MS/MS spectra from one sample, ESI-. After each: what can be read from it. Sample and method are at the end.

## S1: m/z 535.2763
391.234 999 C19H35O8- loss of C6H8O4
433.244 332 C21H37O9- loss of C4H6O3
229.181 293 C13H25O3-
57.035 264 C3H5O-
59.014 175 C2H3O2-
535.276 159 C25H43O12- precursor
71.014 129 C3H3O2-
373.223 107 C19H33O7- loss of C6H10O5
473.275 87 C24H41O9- loss of CH2O3
101.024 86 C4H5O3-
-> C25H43O12-; most likely C25H44O12 as [M-H]-. No structure assigned. Energy setting: 27.5.

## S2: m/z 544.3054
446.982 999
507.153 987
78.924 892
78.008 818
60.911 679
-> Unknown. Energy setting: 27.5.

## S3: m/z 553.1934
165.056 999 C9H9O3-
150.032 967 C8H6O3-•
391.140 689 C20H23O8- loss of C6H10O5
195.066 609 C10H11O4-
127.076 405 C7H11O2-
343.119 269 C19H19O6-
151.040 255 C8H7O3-
313.108 230 C18H17O5-
59.014 227 C2H3O2-
325.108 208 C19H17O5-
-> C26H33O13-; most likely C26H34O13 as [M-H]-. No structure assigned. Likely class: Lignan glycosides. Energy setting: 27.5.

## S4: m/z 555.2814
59.014 999 C2H3O2-
495.261 542 C26H39O9- loss of C2H4O2
89.024 204 C3H5O3-
71.014 178 C3H3O2-
101.024 116 C4H5O3-
119.035 78 C4H7O4-
113.024 76 C5H5O3-
303.197 61 C19H27O3-
85.029 49 C4H5O2-
-> Composition C28H43O11-; not identified further. Energy setting: 27.5.

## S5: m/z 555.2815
495.261 999 C26H39O9- loss of C2H4O2
59.014 732 C2H3O2-
331.192 334 C20H27O4-
71.014 220 C3H3O2-
333.208 165 C20H29O4-
101.024 132 C4H5O3-
85.030 116 C4H5O2-
113.024 107 C5H5O3-
87.009 97 C3H3O3-
161.046 90 C6H9O5-
-> Composition C28H43O11-; not identified further. Energy setting: 27.5.

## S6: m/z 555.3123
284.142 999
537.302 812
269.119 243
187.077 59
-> Unknown. Energy setting: 27.5.

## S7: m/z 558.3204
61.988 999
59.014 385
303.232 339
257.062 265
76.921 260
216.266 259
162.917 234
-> No confident match or formula. Energy setting: 27.5.

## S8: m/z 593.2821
533.260 999 C25H41O12- loss of C2H4O2
71.014 521 C3H3O2-
59.014 507 C2H3O2-
101.024 359 C4H5O3-
85.029 281 C4H5O2-
113.024 241 C5H5O3-
89.024 219 C3H5O3-
371.208 219 C19H31O7-
165.055 140 C9H9O3-
73.029 124 C3H5O2-
-> C27H45O14-; most likely C25H42O12 as [M+CH3COO]-. No structure assigned. Energy setting: 27.5.

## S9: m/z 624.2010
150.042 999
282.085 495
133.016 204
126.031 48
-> No confident match or formula. Energy setting: 27.5.

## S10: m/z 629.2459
59.014 999 C2H3O2-
359.150 672 C20H23O6-
165.056 560 C9H9O3-
149.024 469 C8H5O3-
407.171 465 C21H27O8-
150.032 419 C8H6O3-•
195.066 311 C10H11O4-
88.988 212 C2HO4-
344.127 161 C19H20O6-•
164.048 159 C9H8O3-•
-> C29H41O15-; most likely C27H38O13 as [M+CH3COO]-. No structure assigned. Likely class: Lignan glycosides. Energy setting: 27.5.
Chance of each structure for C27H38O13 [M+CH3COO]-: 49% COc1cc(C(O)C(CO)Oc2c(OC)cc(CCCO)cc2OC)ccc1OC1OC(CO)C(O)C(O)C1O; 51% other

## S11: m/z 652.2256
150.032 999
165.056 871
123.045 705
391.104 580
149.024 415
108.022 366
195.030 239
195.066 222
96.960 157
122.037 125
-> Unknown. Energy setting: 27.5.

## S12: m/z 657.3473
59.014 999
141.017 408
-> Unknown. Energy setting: 27.5.

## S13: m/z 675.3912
145.030 999 C9H5O2-
675.391 382 C41H55O8- precursor
117.035 265 C8H5O-
613.390 93 C40H53O5- loss of CH2O3
121.029 47 C7H5O2-
631.401 43 C40H55O6- loss of CO2
187.040 42 C11H7O3-
-> C41H55O8-; most likely C41H56O8 as [M-H]-. No structure assigned. Likely class: Prenol lipids. Energy setting: 27.5.

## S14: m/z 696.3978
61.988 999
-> No annotation. Energy setting: 27.5.

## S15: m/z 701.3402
641.319 999 C32H49O13- loss of C2H4O2
59.014 541 C2H3O2-
71.014 374 C3H3O2-
101.024 269 C4H5O3-
85.030 205 C4H5O2-
113.025 185 C5H5O3-
73.029 124 C3H5O2-
161.046 111 C6H9O5-
479.265 97 C26H39O8-
87.009 57 C3H3O3-
-> C34H53O15-; most likely C32H50O13 as [M+CH3COO]-. No structure assigned. Energy setting: 27.5.
Chance of each structure for C32H50O13 [M+CH3COO]-: 17% Steviolbioside, C=C1CC23CCC4C(C)(C(=O)O)CCCC4(C)C2CCC1(OC1OC(CO)C(O)C(O)C1OC1OC(CO)C(O)C(O)C1O)C3; 83% other

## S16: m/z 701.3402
641.319 999 C32H49O13- loss of C2H4O2
71.014 366 C3H3O2-
101.024 295 C4H5O3-
59.014 285 C2H3O2-
89.025 185 C3H5O3-
113.024 176 C5H5O3-
85.030 173 C4H5O2-
161.046 106 C6H9O5-
73.030 90 C3H5O2-
479.266 87
-> Composition C34H53O15-; not identified further. Energy setting: 27.5.

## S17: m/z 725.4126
665.392 999 C36H57O11- loss of C2H4O2
459.349 284 C29H47O4-
59.014 273 C2H3O2-
71.014 223 C3H3O2-
101.024 222 C4H5O3-
61.988 216
503.334 181
621.401 179 C35H57O9- loss of C3H4O4
85.030 155 C4H5O2-
113.025 105 C5H5O3-
-> Composition C38H61O13-; not identified further. Energy setting: 27.5.

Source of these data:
Source given for the study: Manihot esculenta
Acquired on: Q Exactive
Dataset: Reference metabolome of Manihot esculenta, several tissues, redundant spectra removed
